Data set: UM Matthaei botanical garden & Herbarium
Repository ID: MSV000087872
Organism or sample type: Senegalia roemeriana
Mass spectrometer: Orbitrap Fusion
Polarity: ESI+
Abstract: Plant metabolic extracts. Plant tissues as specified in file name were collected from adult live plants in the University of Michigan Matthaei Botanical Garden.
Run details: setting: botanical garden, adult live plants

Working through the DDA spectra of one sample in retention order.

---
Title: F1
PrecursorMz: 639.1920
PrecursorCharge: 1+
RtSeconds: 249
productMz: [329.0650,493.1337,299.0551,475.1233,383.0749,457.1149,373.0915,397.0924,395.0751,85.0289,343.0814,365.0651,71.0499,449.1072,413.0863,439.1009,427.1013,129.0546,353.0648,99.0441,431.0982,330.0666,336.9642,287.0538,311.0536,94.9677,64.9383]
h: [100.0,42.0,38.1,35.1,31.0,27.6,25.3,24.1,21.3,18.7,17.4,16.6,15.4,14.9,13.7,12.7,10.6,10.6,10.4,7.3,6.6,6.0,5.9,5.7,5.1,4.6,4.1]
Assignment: Ion C29H35O16+, likely [M+H]+ of C29H34O16; structure open. Class: Flavonoids. Estimated probability 0.98.
Peaks: 71.0499 = C4H7O+; 85.0289 = C4H5O2+; 99.0441 = C5H7O2+; 129.0546 = C6H9O3+; 287.0538 = C15H11O6+; 299.0551 = C16H11O6+; 329.0650 = C17H13O7+; 343.0814 = C18H15O7+; 353.0648 = C19H13O7+; 373.0915 = C19H17O8+; 383.0749 = C20H15O8+; 397.0924 = C21H17O8+; 413.0863 = C21H17O9+; 427.1013 = C22H19O9+; 431.0982 = C21H19O10+; 449.1072 = C21H21O11+ (C8H14O5 lost); 457.1149 = C23H21O10+ (C6H14O6 lost); 475.1233 = C23H23O11+ (C6H12O5 lost); 493.1337 = C23H25O12+ (C6H10O4 lost)

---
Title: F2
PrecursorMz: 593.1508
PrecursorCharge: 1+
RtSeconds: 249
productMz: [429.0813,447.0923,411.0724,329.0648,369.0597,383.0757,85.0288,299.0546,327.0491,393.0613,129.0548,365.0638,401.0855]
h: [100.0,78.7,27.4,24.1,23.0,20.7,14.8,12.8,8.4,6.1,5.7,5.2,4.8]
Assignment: Ion C27H29O15+, likely [M+H]+ of C27H28O15; structure open. Class: Flavonoids. Estimated probability 0.98.
Peaks: 85.0288 = C4H5O2+; 129.0548 = C6H9O3+; 299.0546 = C16H11O6+; 327.0491 = C17H11O7+; 329.0648 = C17H13O7+; 369.0597 = C19H13O8+; 383.0757 = C20H15O8+; 401.0855 = C20H17O9+ (C7H12O6 lost); 411.0724 = C21H15O9+ (C6H14O6 lost); 429.0813 = C21H17O10+ (C6H12O5 lost); 447.0923 = C21H19O11+ (C6H10O4 lost)

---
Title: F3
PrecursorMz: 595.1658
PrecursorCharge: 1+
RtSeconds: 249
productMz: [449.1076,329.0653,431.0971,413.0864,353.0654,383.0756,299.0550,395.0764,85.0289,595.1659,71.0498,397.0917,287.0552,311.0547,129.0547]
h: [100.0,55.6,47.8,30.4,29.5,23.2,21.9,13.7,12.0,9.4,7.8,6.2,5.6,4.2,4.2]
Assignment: Ion formula C27H31O15+; adduct and structure open. Estimated probability 1.00.
Peaks: 71.0498 = C4H7O+; 85.0289 = C4H5O2+; 129.0547 = C6H9O3+; 287.0552 = C15H11O6+; 299.0550 = C16H11O6+; 311.0547 = C17H11O6+; 329.0653 = C17H13O7+; 353.0654 = C19H13O7+; 383.0756 = C20H15O8+; 397.0917 = C21H17O8+ (C6H14O7 lost); 413.0864 = C21H17O9+ (C6H14O6 lost); 431.0971 = C21H19O10+ (C6H12O5 lost); 449.1076 = C21H21O11+ (C6H10O4 lost); 595.1659 = precursor

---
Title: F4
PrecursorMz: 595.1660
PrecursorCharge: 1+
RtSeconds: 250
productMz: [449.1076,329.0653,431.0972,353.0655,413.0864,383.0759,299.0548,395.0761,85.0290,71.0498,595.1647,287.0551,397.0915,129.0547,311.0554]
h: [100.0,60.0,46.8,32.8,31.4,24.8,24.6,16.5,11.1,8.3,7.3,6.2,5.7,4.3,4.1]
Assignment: Ion formula C27H31O15+; adduct and structure open. Estimated probability 1.00.
Peaks: 71.0498 = C4H7O+; 85.0290 = C4H5O2+; 129.0547 = C6H9O3+; 287.0551 = C15H11O6+; 299.0548 = C16H11O6+; 311.0554 = C17H11O6+; 329.0653 = C17H13O7+; 353.0655 = C19H13O7+; 383.0759 = C20H15O8+; 397.0915 = C21H17O8+ (C6H14O7 lost); 413.0864 = C21H17O9+ (C6H14O6 lost); 431.0972 = C21H19O10+ (C6H12O5 lost); 449.1076 = C21H21O11+ (C6H10O4 lost); 595.1647 = precursor

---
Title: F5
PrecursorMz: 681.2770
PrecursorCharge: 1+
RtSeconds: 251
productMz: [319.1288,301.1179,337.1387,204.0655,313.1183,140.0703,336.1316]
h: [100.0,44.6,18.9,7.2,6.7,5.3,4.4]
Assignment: Unassigned.

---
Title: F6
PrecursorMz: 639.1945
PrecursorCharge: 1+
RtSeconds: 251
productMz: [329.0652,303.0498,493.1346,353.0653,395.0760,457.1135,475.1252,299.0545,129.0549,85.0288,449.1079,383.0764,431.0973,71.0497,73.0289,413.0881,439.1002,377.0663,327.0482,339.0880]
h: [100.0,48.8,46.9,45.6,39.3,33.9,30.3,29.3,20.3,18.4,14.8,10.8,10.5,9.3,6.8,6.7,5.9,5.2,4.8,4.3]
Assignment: Ion C29H35O16+, likely [M+H]+ of C29H34O16; structure open. Class: Flavonoids. Estimated probability 0.99.
Peaks: 71.0497 = C4H7O+; 73.0289 = C3H5O2+; 85.0288 = C4H5O2+; 129.0549 = C6H9O3+; 299.0545 = C16H11O6+; 303.0498 = C15H11O7+; 329.0652 = C17H13O7+; 339.0880 = C19H15O6+; 353.0653 = C19H13O7+; 383.0764 = C20H15O8+; 413.0881 = C21H17O9+; 431.0973 = C21H19O10+; 449.1079 = C21H21O11+ (C8H14O5 lost); 457.1135 = C23H21O10+ (C6H14O6 lost); 475.1252 = C23H23O11+ (C6H12O5 lost); 493.1346 = C23H25O12+ (C6H10O4 lost)

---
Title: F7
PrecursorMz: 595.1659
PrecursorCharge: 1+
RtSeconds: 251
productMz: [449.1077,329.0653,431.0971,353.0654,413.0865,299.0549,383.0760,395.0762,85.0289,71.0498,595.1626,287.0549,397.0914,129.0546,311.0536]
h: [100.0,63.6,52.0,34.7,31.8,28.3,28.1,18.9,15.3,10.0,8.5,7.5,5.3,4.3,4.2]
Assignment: Ion formula C27H31O15+; adduct and structure open. Estimated probability 1.00.
Peaks: 71.0498 = C4H7O+; 85.0289 = C4H5O2+; 129.0546 = C6H9O3+; 287.0549 = C15H11O6+; 299.0549 = C16H11O6+; 329.0653 = C17H13O7+; 353.0654 = C19H13O7+; 383.0760 = C20H15O8+; 397.0914 = C21H17O8+ (C6H14O7 lost); 413.0865 = C21H17O9+ (C6H14O6 lost); 431.0971 = C21H19O10+ (C6H12O5 lost); 449.1077 = C21H21O11+ (C6H10O4 lost); 595.1626 = precursor

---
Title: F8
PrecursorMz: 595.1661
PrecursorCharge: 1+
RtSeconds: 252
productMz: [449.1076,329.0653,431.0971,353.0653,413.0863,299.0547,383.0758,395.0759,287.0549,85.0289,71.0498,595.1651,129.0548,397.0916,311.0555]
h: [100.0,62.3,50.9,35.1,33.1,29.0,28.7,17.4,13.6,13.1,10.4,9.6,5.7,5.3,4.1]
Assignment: Ion formula C27H31O15+; adduct and structure open. Estimated probability 1.00.
Peaks: 71.0498 = C4H7O+; 85.0289 = C4H5O2+; 129.0548 = C6H9O3+; 287.0549 = C15H11O6+; 299.0547 = C16H11O6+; 311.0555 = C17H11O6+; 329.0653 = C17H13O7+; 353.0653 = C19H13O7+; 383.0758 = C20H15O8+; 397.0916 = C21H17O8+ (C6H14O7 lost); 413.0863 = C21H17O9+ (C6H14O6 lost); 431.0971 = C21H19O10+ (C6H12O5 lost); 449.1076 = C21H21O11+ (C6H10O4 lost); 595.1651 = precursor

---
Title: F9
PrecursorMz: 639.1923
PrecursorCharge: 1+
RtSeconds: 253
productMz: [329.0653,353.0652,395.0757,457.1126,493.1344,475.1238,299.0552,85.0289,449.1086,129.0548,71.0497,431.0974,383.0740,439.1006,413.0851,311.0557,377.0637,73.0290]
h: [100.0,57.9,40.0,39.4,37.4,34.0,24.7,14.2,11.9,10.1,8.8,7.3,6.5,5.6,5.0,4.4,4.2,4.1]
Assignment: Ion C29H35O16+, likely [M+H]+ of C29H34O16; structure open. Class: Flavonoids. Estimated probability 0.99.
Peaks: 71.0497 = C4H7O+; 73.0290 = C3H5O2+; 85.0289 = C4H5O2+; 129.0548 = C6H9O3+; 299.0552 = C16H11O6+; 311.0557 = C17H11O6+; 329.0653 = C17H13O7+; 353.0652 = C19H13O7+; 413.0851 = C21H17O9+; 431.0974 = C21H19O10+; 449.1086 = C21H21O11+ (C8H14O5 lost); 457.1126 = C23H21O10+ (C6H14O6 lost); 475.1238 = C23H23O11+ (C6H12O5 lost); 493.1344 = C23H25O12+ (C6H10O4 lost)

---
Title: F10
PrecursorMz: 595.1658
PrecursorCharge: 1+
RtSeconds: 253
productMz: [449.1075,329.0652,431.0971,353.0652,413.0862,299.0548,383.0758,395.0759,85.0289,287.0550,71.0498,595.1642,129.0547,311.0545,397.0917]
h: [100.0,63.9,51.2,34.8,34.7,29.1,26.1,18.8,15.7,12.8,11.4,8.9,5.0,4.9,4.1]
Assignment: Ion formula C27H31O15+; adduct and structure open. Estimated probability 1.00.
Peaks: 71.0498 = C4H7O+; 85.0289 = C4H5O2+; 129.0547 = C6H9O3+; 287.0550 = C15H11O6+; 299.0548 = C16H11O6+; 311.0545 = C17H11O6+; 329.0652 = C17H13O7+; 353.0652 = C19H13O7+; 383.0758 = C20H15O8+; 397.0917 = C21H17O8+ (C6H14O7 lost); 413.0862 = C21H17O9+ (C6H14O6 lost); 431.0971 = C21H19O10+ (C6H12O5 lost); 449.1075 = C21H21O11+ (C6H10O4 lost); 595.1642 = precursor

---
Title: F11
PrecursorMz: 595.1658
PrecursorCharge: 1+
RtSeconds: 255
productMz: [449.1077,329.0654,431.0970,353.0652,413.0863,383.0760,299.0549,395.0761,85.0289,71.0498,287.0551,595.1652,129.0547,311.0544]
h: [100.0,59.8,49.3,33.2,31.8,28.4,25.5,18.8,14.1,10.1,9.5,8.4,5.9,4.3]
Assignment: Ion formula C27H31O15+; adduct and structure open. Estimated probability 1.00.
Peaks: 71.0498 = C4H7O+; 85.0289 = C4H5O2+; 129.0547 = C6H9O3+; 287.0551 = C15H11O6+; 299.0549 = C16H11O6+; 311.0544 = C17H11O6+; 329.0654 = C17H13O7+; 353.0652 = C19H13O7+; 383.0760 = C20H15O8+; 413.0863 = C21H17O9+ (C6H14O6 lost); 431.0970 = C21H19O10+ (C6H12O5 lost); 449.1077 = C21H21O11+ (C6H10O4 lost); 595.1652 = precursor

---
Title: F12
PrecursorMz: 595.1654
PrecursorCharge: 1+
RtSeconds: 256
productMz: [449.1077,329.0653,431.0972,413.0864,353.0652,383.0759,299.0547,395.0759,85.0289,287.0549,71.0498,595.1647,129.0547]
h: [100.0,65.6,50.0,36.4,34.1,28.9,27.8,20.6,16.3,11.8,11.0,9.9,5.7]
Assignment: Ion formula C27H31O15+; adduct and structure open. Estimated probability 1.00.
Peaks: 71.0498 = C4H7O+; 85.0289 = C4H5O2+; 129.0547 = C6H9O3+; 287.0549 = C15H11O6+; 299.0547 = C16H11O6+; 329.0653 = C17H13O7+; 353.0652 = C19H13O7+; 383.0759 = C20H15O8+; 413.0864 = C21H17O9+ (C6H14O6 lost); 431.0972 = C21H19O10+ (C6H12O5 lost); 449.1077 = C21H21O11+ (C6H10O4 lost); 595.1647 = precursor

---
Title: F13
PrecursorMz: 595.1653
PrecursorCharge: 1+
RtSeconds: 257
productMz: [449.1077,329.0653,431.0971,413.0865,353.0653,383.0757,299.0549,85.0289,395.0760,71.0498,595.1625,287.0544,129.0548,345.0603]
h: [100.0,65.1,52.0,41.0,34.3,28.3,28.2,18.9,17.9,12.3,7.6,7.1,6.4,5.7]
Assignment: Ion formula C27H31O15+; adduct and structure open. Estimated probability 1.00.
Peaks: 71.0498 = C4H7O+; 85.0289 = C4H5O2+; 129.0548 = C6H9O3+; 287.0544 = C15H11O6+; 299.0549 = C16H11O6+; 329.0653 = C17H13O7+; 345.0603 = C17H13O8+; 353.0653 = C19H13O7+; 383.0757 = C20H15O8+; 413.0865 = C21H17O9+ (C6H14O6 lost); 431.0971 = C21H19O10+ (C6H12O5 lost); 449.1077 = C21H21O11+ (C6H10O4 lost); 595.1625 = precursor

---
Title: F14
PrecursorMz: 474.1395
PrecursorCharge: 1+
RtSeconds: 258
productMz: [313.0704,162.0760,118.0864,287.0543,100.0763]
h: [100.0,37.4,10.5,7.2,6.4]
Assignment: Best ion formula, uncertain: C23H24NO10+. Estimated probability 0.73.
Peaks: 100.0763 = C5H10NO+; 118.0864 = C5H12NO2+; 162.0760 = C6H12NO4+; 287.0543 = C15H11O6+ (C8H13NO4 lost); 313.0704 = C17H13O6+ (C6H11NO4 lost)

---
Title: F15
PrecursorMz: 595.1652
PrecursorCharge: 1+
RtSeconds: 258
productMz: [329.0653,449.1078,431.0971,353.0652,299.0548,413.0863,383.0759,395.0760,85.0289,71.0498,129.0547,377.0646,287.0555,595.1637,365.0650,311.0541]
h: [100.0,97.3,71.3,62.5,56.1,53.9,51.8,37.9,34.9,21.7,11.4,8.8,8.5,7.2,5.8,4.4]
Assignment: Ion formula C27H31O15+; adduct and structure open. Estimated probability 1.00.
Peaks: 71.0498 = C4H7O+; 85.0289 = C4H5O2+; 129.0547 = C6H9O3+; 287.0555 = C15H11O6+; 299.0548 = C16H11O6+; 311.0541 = C17H11O6+; 329.0653 = C17H13O7+; 353.0652 = C19H13O7+; 383.0759 = C20H15O8+; 413.0863 = C21H17O9+ (C6H14O6 lost); 431.0971 = C21H19O10+ (C6H12O5 lost); 449.1078 = C21H21O11+ (C6H10O4 lost); 595.1637 = precursor

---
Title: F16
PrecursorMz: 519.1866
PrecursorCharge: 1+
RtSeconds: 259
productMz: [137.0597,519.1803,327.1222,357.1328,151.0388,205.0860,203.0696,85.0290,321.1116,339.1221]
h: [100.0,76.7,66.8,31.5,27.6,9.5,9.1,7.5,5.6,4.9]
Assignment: Unknown.

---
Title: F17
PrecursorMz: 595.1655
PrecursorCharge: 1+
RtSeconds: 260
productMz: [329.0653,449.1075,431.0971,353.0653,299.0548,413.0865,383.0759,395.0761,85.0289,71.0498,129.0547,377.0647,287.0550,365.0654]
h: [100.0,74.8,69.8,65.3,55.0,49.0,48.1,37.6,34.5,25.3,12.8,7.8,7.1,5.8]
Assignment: Ion formula C27H31O15+; adduct and structure open. Estimated probability 1.00.
Peaks: 71.0498 = C4H7O+; 85.0289 = C4H5O2+; 129.0547 = C6H9O3+; 287.0550 = C15H11O6+; 299.0548 = C16H11O6+; 329.0653 = C17H13O7+; 353.0653 = C19H13O7+; 383.0759 = C20H15O8+; 413.0865 = C21H17O9+ (C6H14O6 lost); 431.0971 = C21H19O10+ (C6H12O5 lost); 449.1075 = C21H21O11+ (C6H10O4 lost)

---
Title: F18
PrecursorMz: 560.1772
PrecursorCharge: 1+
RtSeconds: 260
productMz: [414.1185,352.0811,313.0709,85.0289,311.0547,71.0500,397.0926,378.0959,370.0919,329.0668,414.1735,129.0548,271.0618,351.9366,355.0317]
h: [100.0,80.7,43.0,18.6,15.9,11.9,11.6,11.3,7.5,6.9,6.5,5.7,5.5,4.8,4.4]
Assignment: Ion C27H30NO12+, likely [M+H]+ of C27H29NO12; structure open. Class: Flavonoids. Estimated probability 0.91.
Peaks: 71.0500 = C4H7O+; 85.0289 = C4H5O2+; 129.0548 = C6H9O3+; 311.0547 = C17H11O6+; 313.0709 = C17H13O6+; 329.0668 = C17H13O7+; 352.0811 = C19H14NO6+; 355.0317 = C14H11O11+; 370.0919 = C19H16NO7+ (C8H14O5 lost); 378.0959 = C21H16NO6+ (C6H14O6 lost); 397.0926 = C21H17O8+ (C6H13NO4 lost); 414.1185 = C21H20NO8+ (C6H10O4 lost)

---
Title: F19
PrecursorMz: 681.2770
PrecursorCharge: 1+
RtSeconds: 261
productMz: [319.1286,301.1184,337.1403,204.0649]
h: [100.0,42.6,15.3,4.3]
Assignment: Unknown.

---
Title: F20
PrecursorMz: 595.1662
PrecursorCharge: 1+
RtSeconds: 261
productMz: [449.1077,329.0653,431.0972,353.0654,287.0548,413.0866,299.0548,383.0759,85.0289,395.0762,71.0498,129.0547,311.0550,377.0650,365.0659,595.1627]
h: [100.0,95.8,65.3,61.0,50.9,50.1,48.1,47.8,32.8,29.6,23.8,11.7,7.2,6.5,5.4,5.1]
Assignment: Ion formula C27H31O15+; adduct and structure open. Estimated probability 1.00.
Peaks: 71.0498 = C4H7O+; 85.0289 = C4H5O2+; 129.0547 = C6H9O3+; 287.0548 = C15H11O6+; 299.0548 = C16H11O6+; 311.0550 = C17H11O6+; 329.0653 = C17H13O7+; 353.0654 = C19H13O7+; 383.0759 = C20H15O8+; 413.0866 = C21H17O9+ (C6H14O6 lost); 431.0972 = C21H19O10+ (C6H12O5 lost); 449.1077 = C21H21O11+ (C6H10O4 lost); 595.1627 = precursor
